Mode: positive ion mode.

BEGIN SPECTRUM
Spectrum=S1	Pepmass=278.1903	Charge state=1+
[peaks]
278.190 100 (C20H24N+ (precursor))
233.133 38 (C18H17+ loss of C2H7N)
218.109 6 (C17H14+•)
205.101 6 (C16H13+ loss of C4H11N)
201.236 4
191.086 13 (C15H11+ loss of C5H13N)
178.077 6 (C14H10+•)
155.085 7
117.070 23 (C9H9+)
105.071 26 (C8H9+)
91.055 29 (C7H7+)
84.081 9 (C5H10N+)
58.066 5 (C3H8N+)
END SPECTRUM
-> Composition C20H24N+; not identified further. Class: Dibenzocycloheptenes. Confidence 1.00. Eluted at 0.1 min.

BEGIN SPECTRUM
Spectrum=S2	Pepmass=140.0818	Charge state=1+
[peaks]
140.082 52 (C6H10N3O+ (precursor))
123.092 25
123.056 8 (C6H7N2O+ loss of NH3)
122.072 56 (C6H8N3+ loss of H2O)
116.972 75
112.087 9 (C5H10N3+ loss of CO)
111.092 8
99.092 15
99.056 14 (C4H7N2O+ loss of C2H3N)
98.072 100 (C4H8N3+ loss of C2H2O)
97.076 16 (C5H9N2+ loss of HNCO)
95.061 15 (C5H7N2+ loss of CH3NO)
82.066 15 (C5H8N+ loss of CH2N2O)
70.066 6 (C4H8N+ loss of C2H2N2O)
58.066 8 (C3H8N+ loss of C3H2N2O)
58.030 11 (C2H4NO+ loss of C4H6N2)
57.936 11
56.050 12 (C3H6N+ loss of C3H4N2O)
END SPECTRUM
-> Ion C6H10N3O+, likely [M+H]+ of C6H9N3O; structure open. Class: Organonitrogen compounds. Confidence 0.97. Eluted at 0.1 min.

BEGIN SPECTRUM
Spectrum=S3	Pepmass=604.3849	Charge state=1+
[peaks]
525.096 5
264.168 6
263.164 81 (C16H23O3+)
263.138 6
219.139 10 (C14H19O2+)
207.102 63 (C12H15O3+)
178.130 6
177.127 100 (C12H17O+)
163.075 13 (C10H11O2+)
149.014 4
126.125 4
121.065 13 (C8H9O+)
87.045 46 (C4H7O2+)
83.082 5
END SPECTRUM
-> Cc1cc(CCC(=O)OCCOCCOCCOC(=O)CCc2cc(C)c(O)c(C(C)(C)C)c2)cc(C(C)(C)C)c1O or a close isomer (C34H50O8, [M+NH4]+). Class: Benzene and substituted derivatives. Confidence 0.94. Eluted at 0.1 min.
Structure candidates for C34H50O8 [M+NH4]+, most likely first: Cc1cc(CCC(=O)OCCOCCOCCOC(=O)CCc2cc(C)c(O)c(C(C)(C)C)c2)cc(C(C)(C)C)c1O, p=42%; something else, p=58%

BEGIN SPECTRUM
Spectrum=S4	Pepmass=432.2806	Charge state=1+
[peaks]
415.255 17 (C18H39O10+ loss of NH3)
177.112 25 (C8H17O4+)
133.086 72 (C6H13O3+)
107.071 4 (C4H11O3+)
89.060 100 (C4H9O2+)
87.045 7 (C4H7O2+)
64.978 4
END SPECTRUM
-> Nonaethylene glycol, OCCOCCOCCOCCOCCOCCOCCOCCOCCO or a close isomer (C18H38O10, [M+NH4]+). Confidence 0.94. Eluted at 0.3 min.
Structure candidates for C18H38O10 [M+NH4]+, most likely first: Nonaethylene glycol, OCCOCCOCCOCCOCCOCCOCCOCCOCCO, p=44%; something else, p=56%

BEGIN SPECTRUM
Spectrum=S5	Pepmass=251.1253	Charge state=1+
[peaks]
251.125 100 (C12H20NaO4+ (precursor))
193.084 38 (C9H14NaO3+ loss of C3H6O)
144.816 6
120.842 6
110.107 6
54.942 5
END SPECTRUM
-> Composition C12H20NaO4+; not identified further. Confidence 0.91. Eluted at 0.5 min.

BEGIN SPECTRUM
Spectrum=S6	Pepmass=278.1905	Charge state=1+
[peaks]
278.190 100 (C20H24N+ (precursor))
262.302 5
233.133 31 (C18H17+ loss of C2H7N)
221.116 6
191.086 17 (C15H11+ loss of C5H13N)
155.086 7 (C12H11+)
133.036 5
133.025 5
117.070 23 (C9H9+)
105.070 24 (C8H9+)
91.055 27 (C7H7+)
84.081 6 (C5H10N+)
68.954 5
END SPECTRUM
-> Composition C20H24N+; not identified further. Confidence 1.00. Eluted at 0.6 min.

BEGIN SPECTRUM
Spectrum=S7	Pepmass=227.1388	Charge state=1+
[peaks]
227.140 82 (C11H19N2O3+ (precursor))
208.945 12
203.939 28
199.181 11
182.155 14
181.134 17 (C10H17N2O+ loss of CH2O2)
181.098 10 (C9H13N2O2+ loss of C2H6O)
124.871 7
115.088 10 (C5H11N2O+)
114.092 8 (C6H12NO+)
114.056 9 (C5H8NO2+)
90.977 20
86.097 100 (C5H12N+)
86.061 17 (C4H8NO+)
84.961 20
84.045 8 (C4H6NO+)
72.938 7
70.066 10 (C4H8N+)
END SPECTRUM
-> Composition C11H19N2O3+; not identified further. Class: Carboxylic acids and derivatives. Confidence 0.91. Eluted at 1.1 min.

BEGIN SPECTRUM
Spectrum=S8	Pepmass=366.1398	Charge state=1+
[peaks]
204.087 19 (C8H14NO5+)
186.076 16 (C8H12NO4+)
172.069 7
168.066 34 (C8H10NO3+)
138.055 100 (C7H8NO2+)
126.055 13 (C6H8NO2+)
90.977 14
63.085 5
END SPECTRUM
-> Putatively Gal.beta.1-4GlcNAc (C14H25NO11, [M+H-H2O]+): C1(O)OC(CO)C(OC2OC(CO)C(O)C(O)C2O)C(O)C1NC(C)=O No standard was run, so an isomer is possible. Class: Organooxygen compounds. Eluted at 1.8 min.

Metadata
Acquired on: Q Exactive
Method: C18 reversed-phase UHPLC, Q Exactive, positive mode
Run type: blank
Project: Lab Serum Samples - No Phree Kit 020520
